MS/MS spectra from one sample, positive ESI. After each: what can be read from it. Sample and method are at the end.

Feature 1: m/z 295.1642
108.0827 <43>
109.0661 <104> = C7H9O+
116.0730 <95>
118.9956 <53>
119.0508 <280> = C8H7O+
120.0739 <40>
121.0561 <61>
129.0768 <69>
135.1212 <50>
136.0759 <1000> = C8H10NO+
137.0268 <50>
137.0806 <51>
158.0927 <55>
162.0566 <50> = C9H8NO2+
173.0629 <47>
175.0416 <40>
176.9685 <51>
182.9136 <54>
187.1198 <58>
197.1249 <42>
202.0463 <53>
213.9233 <41>
230.8913 <53>
232.1410 <40>
263.0470 <44>
Interpretation: C15H23N2O4+; most likely C15H22N2O4 as [M+H]+. No structure assigned. Likely class: Carboxylic acids and derivatives. It comes off at 2.0 min.

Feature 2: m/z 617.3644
129.0704 <36>
169.1327 <49>
183.1508 <38>
196.1456 <218> = C10H18N3O+
197.1266 <256> = C5H17N4O4+
198.1341 <46>
214.1558 <860> = C10H20N3O2+
215.1581 <120>
224.1396 <195> = C11H18N3O2+
225.1238 <164> = C11H17N2O3+
242.1501 <725>
243.1515 <58>
263.1389 <1000>
264.1433 <110>
292.2016 <61>
331.9618 <36>
337.2226 <143>
338.2049 <109> = C12H28N5O6+
355.2346 <324> = C17H31N4O4+
356.2328 <66>
376.2221 <101> = C15H30N5O6+
377.2330 <51>
393.9728 <55>
455.9838 <63>
475.9922 <37>
477.9923 <94>
540.0091 <192>
558.0148 <92>
Interpretation: C31H49N6O7+; most likely C31H48N6O7 as [M+H]+. No structure assigned. Likely class: Polypeptides. It comes off at 3.8 min.

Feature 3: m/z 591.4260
411.3615 <1000> = C29H47O+
412.3638 <370>
413.3662 <76>
430.3786 <33>
Interpretation: C35H59O7+; most likely C35H58O7 as [M+H]+. No structure assigned. It comes off at 7.3 min.
Possible structures for C35H58O7 [M+H]+ (probability): 47% CCC(CCC(C)C1CCC2C3C(=O)C=C4CC(OC5OC(CO)C(O)C(O)C5O)CCC4(C)C3CCC12C)C(C)C; 53% not listed

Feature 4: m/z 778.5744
95.0844 <53>
105.0697 <49> = C8H9+
123.1163 <48>
135.1201 <64>
174.8848 <48>
180.1423 <134>
184.0751 <1000> = C5H15NO4P+
185.0748 <79>
187.0356 <50>
207.9937 <84>
245.2238 <113>
254.1721 <78>
263.2394 <125> = C18H31O+
278.1157 <81> = C11H21NO5P+
334.1388 <77>
335.1595 <48>
337.2217 <57>
337.2720 <448>
341.2998 <121>
352.1539 <165>
353.1610 <48>
421.2986 <59>
603.5280 <325>
603.5860 <57> = C44H75+
604.5378 <158>
605.5338 <89>
617.5186 <49>
778.5844 <730> = C45H81NO7P+ (precursor)
Interpretation: Best ion formula, uncertain: C45H81NO7P+. Likely class: Glycerophospholipids. It comes off at 9.3 min.

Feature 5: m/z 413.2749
104.0470 <49>
116.0735 <288>
129.1024 <75> = C6H13N2O+
136.0731 <39>
137.0331 <37>
139.0852 <50>
157.1349 <1000> = C8H17N2O+
158.1372 <132>
170.9966 <33>
173.0907 <34>
177.0335 <35>
183.0819 <33>
185.1292 <408> = C9H17N2O2+
186.1123 <35>
186.1316 <110>
199.1787 <62>
205.0504 <48> = C11H9O4+
213.1263 <40>
222.0761 <194>
229.1550 <115> = C11H21N2O3+
233.1398 <35>
250.0710 <36>
256.0695 <52>
261.1263 <51>
321.1183 <41>
324.1494 <35>
395.1172 <46>
397.1483 <37>
Interpretation: C20H37N4O5+; most likely C20H36N4O5 as [M+H]+. No structure assigned. It comes off at 3.1 min.
Possible structures for C20H36N4O5 [M+H]+ (probability): 4% CCC(C)C(NC(=O)C(C)N)C(=O)NC(CC(C)C)C(=O)N1CCCC1C(=O)O (in silico); 3% CC(C)CC(NC(=O)C(C)N)C(=O)NC(CC(C)C)C(=O)N1CCCC1C(=O)O (in silico); 3% CCC(C)C(NC(=O)C(C)N)C(=O)NC(C(=O)N1CCCC1C(=O)O)C(C)CC (in silico); 3% CCC(C)C(NC(=O)C(CC(C)C)NC(=O)C(C)N)C(=O)N1CCCC1C(=O)O (in silico); 87% not listed

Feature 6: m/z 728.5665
247.2414 <42>
259.2416 <143> = C19H31+
260.2444 <38>
272.2579 <155>
276.2682 <1000> = C19H34N+
277.2718 <198>
294.2785 <107>
338.3045 <39>
350.3036 <32>
368.3158 <113> = C22H42NO3+
530.4913 <129>
531.4962 <57>
532.5085 <40> = C35H66NO2+
548.5015 <70>
549.5054 <33>
Interpretation: Lipid HexCer 35:2;O3 (C41H77NO9, [M+H]+); chains and positions are not fixed. It comes off at 8.8 min.

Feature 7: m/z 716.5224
95.0885 <60>
109.1039 <76>
121.1042 <42>
123.1195 <40>
131.0875 <33>
135.1170 <38>
137.1325 <40>
161.1360 <30>
184.0757 <35>
221.2250 <33>
239.2357 <111>
261.2228 <39>
263.2372 <118> = C18H31O+
304.2545 <31>
306.2722 <37>
313.2714 <71>
317.2510 <31>
337.2707 <42>
573.4850 <275>
574.4907 <99>
575.5017 <1000>
576.5036 <361>
577.5057 <99>
Interpretation: Lipid: PE 34:2 (C39H74NO8P, [M+H]+). Sum composition; the individual chains are not resolved. It comes off at 8.2 min.

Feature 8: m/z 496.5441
282.3134 <104>
284.3287 <47>
300.3261 <1000> = C19H42NO+
301.3298 <149>
494.5621 <382>
496.5512 <55> = C33H70NO+ (precursor)
Interpretation: Composition C33H70NO+; not identified further. It comes off at 11.6 min.

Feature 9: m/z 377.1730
105.0038 <37>
109.1047 <65>
122.0275 <222> = C3H8NO2S+
127.1149 <71>
130.0505 <70> = C5H8NO3+
142.0348 <115> = C2H8NO6+
159.0851 <1000> = C8H15OS+
160.0880 <116>
161.0819 <56> = C7H13O4+
184.1140 <34>
188.0377 <93>
234.0383 <50>
Interpretation: C16H29N2O6S+; most likely C16H28N2O6S as [M+H]+. No structure assigned. Likely class: Carboxylic acids and derivatives. It comes off at 3.4 min.
Possible structures for C16H28N2O6S [M+H]+ (probability): 19% CCCCCC(=O)CCSCC(NC(=O)CCC(N)C(=O)O)C(=O)O (in silico); 81% not listed

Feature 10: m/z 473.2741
116.0729 <126>
120.0832 <155>
121.0850 <30>
213.1240 <1000> = C10H17N2O3+
214.1274 <99>
233.1649 <70> = C14H21N2O+
260.1105 <43>
Interpretation: Composition C25H37N4O5+; not identified further. Likely class: Polypeptides. It comes off at 3.0 min.

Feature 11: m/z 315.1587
145.0656 <58> = C10H9O+
157.0663 <66> = C11H9O+
171.0815 <52> = C12H11O+
187.0761 <1000> = C12H11O2+
188.0794 <129>
199.0763 <156> = C13H11O2+
213.0914 <188> = C14H13O2+
227.1426 <42>
269.1566 <32>
315.1581 <43> = C19H23O4+ (precursor)
Interpretation: Composition C19H23O4+; not identified further. Likely class: Prenol lipids. It comes off at 4.7 min.

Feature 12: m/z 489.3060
120.0833 <38>
166.0870 <49> = C9H12NO2+
199.1807 <148> = C11H23N2O+
200.1846 <69>
217.1340 <48> = C13H17N2O+
244.0933 <33>
263.1397 <1000> = C14H19N2O3+
264.1428 <138>
Interpretation: Composition C26H41N4O5+; not identified further. It comes off at 3.7 min.

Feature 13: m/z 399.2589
116.0723 <338> = C5H10NO2+
143.1189 <1000> = C7H15N2O+
144.1079 <32>
144.1253 <70>
171.1146 <166> = C8H15N2O2+
172.1154 <30>
229.1518 <148>
230.1591 <45>
284.1975 <81> = C14H26N3O3+
352.2145 <30>
Interpretation: C19H35N4O5+; most likely C19H34N4O5 as [M+H]+. No structure assigned. It comes off at 3.2 min.

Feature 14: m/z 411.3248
119.0883 <93>
137.1331 <52> = C10H17+
147.0738 <59>
147.1227 <119>
149.1327 <132> = C11H17+
173.0969 <1000> = C12H13O+
175.1146 <178>
176.1134 <74>
177.1331 <53>
187.1123 <50> = C13H15O+
189.0890 <51>
191.1082 <611> = C12H15O2+
192.1114 <107>
197.1408 <131>
215.1807 <101> = C16H23+
227.1366 <178>
229.1562 <67>
232.1459 <69>
234.9799 <53>
241.1540 <134>
262.0522 <64>
263.1649 <50>
269.0877 <51>
269.1848 <63>
271.2595 <64>
393.3159 <151> = C28H41O+ loss of H2O
394.4490 <53>
411.3266 <55> = C28H43O2+ (precursor)
Interpretation: Composition C28H43O2+; not identified further. It comes off at 7.5 min.
Possible structures (probability): 30% Ergosterol peroxide, CC(C)C(C)C=CC(C)C1CCC2C1(C)CCC1C23C=CC2(CC(O)CCC12C)OO3 as [M+H-H2O]+; 8% (6alpha,22E)-6-Hydroxy-4,7,22-ergostatrien-3-one, CC(C)C(C)C=CC(C)C1CCC2C3=CC(O)C4=CC(=O)CCC4(C)C3CCC21C as [M+H]+; 7% cyathisterone, CC(C)C(C)C=CC(C)C1CCC2C3=CC(=O)C4CC(=O)CCC4(C)C3CCC21C as [M+H]+; 55% not listed

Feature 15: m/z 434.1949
109.1044 <32>
116.0180 <35>
127.1139 <120>
129.0679 <30>
130.0500 <40>
142.0331 <37>
144.0120 <62> = C5H6NO2S+
159.0848 <1000> = C8H15OS+
160.0882 <92>
161.0824 <44> = C7H13O4+
162.0230 <253> = C5H8NO3S+
179.0490 <236>
184.1159 <31>
202.1261 <202> = C10H20NOS+
233.0590 <87> = C8H13N2O4S+
287.1421 <236>
288.1441 <38>
359.1638 <94> = C16H27N2O5S+ loss of C2H5NO2
Interpretation: C18H32N3O7S+; most likely C18H31N3O7S as [M+H]+. No structure assigned. Likely class: Carboxylic acids and derivatives. It comes off at 3.4 min.
Possible structures for C18H31N3O7S [M+H]+ (probability): 21% CCCCCC(=O)CCSCC(NC(=O)CCC(N)C(=O)O)C(=O)NCC(=O)O (in silico); 79% not listed

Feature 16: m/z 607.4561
107.0893 <197>
109.1035 <327>
121.1048 <246>
123.1186 <219>
125.0962 <320> = C8H13O+
133.1024 <141> = C10H13+
135.1196 <207>
145.1041 <176>
147.1177 <149> = C11H15+
149.1327 <183> = C11H17+
151.1134 <251> = C10H15O+
161.1360 <272>
163.1136 <144> = C11H15O+
173.1171 <280> = C9H17O3+
175.1490 <155> = C13H19+
179.1422 <188>
185.1325 <167> = C14H17+
189.1132 <325> = C9H17O4+
189.1649 <129> = C14H21+
231.2083 <139>
259.2077 <167> = C18H27O+
261.2193 <158>
277.2166 <1000> = C18H29O2+
278.2184 <191>
293.2118 <406> = C18H29O3+
295.2233 <198>
317.2069 <476>
401.3451 <149> = C27H45O2+
Interpretation: Composition C36H63O7+; not identified further. This ion alone may not settle the call. It comes off at 6.2 min.

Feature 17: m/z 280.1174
166.0518 <40>
178.0505 <1000> = C9H8NO3+
179.0537 <105>
192.0659 <520> = C10H10NO3+ loss of C4H8O2
193.0688 <62>
234.1125 <266> = C13H16NO3+ loss of CH2O2
235.1152 <50>
Interpretation: C14H18NO5+; most likely C14H17NO5 as [M+H]+. No structure assigned. It comes off at 3.6 min.
Possible structures for C14H17NO5 [M+H]+ (probability): 22% CC(C)CC(C(=O)O)N1Cc2c(O)cc(O)cc2C1=O (in silico); 78% not listed

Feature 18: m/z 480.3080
121.1027 <34>
135.1211 <50>
149.1327 <34>
155.0135 <34>
216.0645 <40> = C5H15NO6P+
265.2540 <40> = C18H33O+
308.2923 <166>
309.2965 <53>
339.2889 <1000> = C21H39O3+
340.2929 <224>
Interpretation: Level 3: LPE 18:1 | C23H46NO7P | [M+H]+. Double-bond position and branching are not determined. It comes off at 6.1 min.

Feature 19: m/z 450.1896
99.0585 <486>
127.0511 <149> = C5H7N2O2+
130.0518 <838>
131.0474 <116> = C7H5N3+•
136.0410 <102> = C7H6NO2+
140.0192 <46> = C2H6NO6+
145.0624 <1000> = C5H9N2O3+
146.0641 <60>
153.0673 <280> = C7H9N2O2+
159.0849 <73> = C8H15OS+
160.0062 <91> = C5H6NO3S+
175.0820 <86>
177.0332 <842>
178.0179 <259> = C5H8NO4S+
181.0609 <248> = C8H9N2O3+
185.0388 <51>
195.0430 <315>
199.0726 <604> = C8H11N2O4+
210.0877 <82> = C9H12N3O3+
211.0723 <92> = C9H11N2O4+
218.1220 <50> = C10H20NO2S+
231.0425 <154> = C11H7N2O4+
249.0535 <53>
256.0942 <100> = C10H14N3O5+
257.0817 <69>
274.1100 <49>
288.0652 <112> = C10H14N3O5S+
306.0738 <57>
Interpretation: C18H32N3O8S+; most likely C18H31N3O8S as [M+H]+. No structure assigned. Likely class: Carboxylic acids and derivatives. It comes off at 2.8 min.

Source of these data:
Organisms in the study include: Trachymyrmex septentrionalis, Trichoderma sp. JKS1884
Acquired on: maXis
Sample: treatment: PBS control; extract: dichloromethane:methanol 2:1; material: fungus garden; time: day 4
Dataset: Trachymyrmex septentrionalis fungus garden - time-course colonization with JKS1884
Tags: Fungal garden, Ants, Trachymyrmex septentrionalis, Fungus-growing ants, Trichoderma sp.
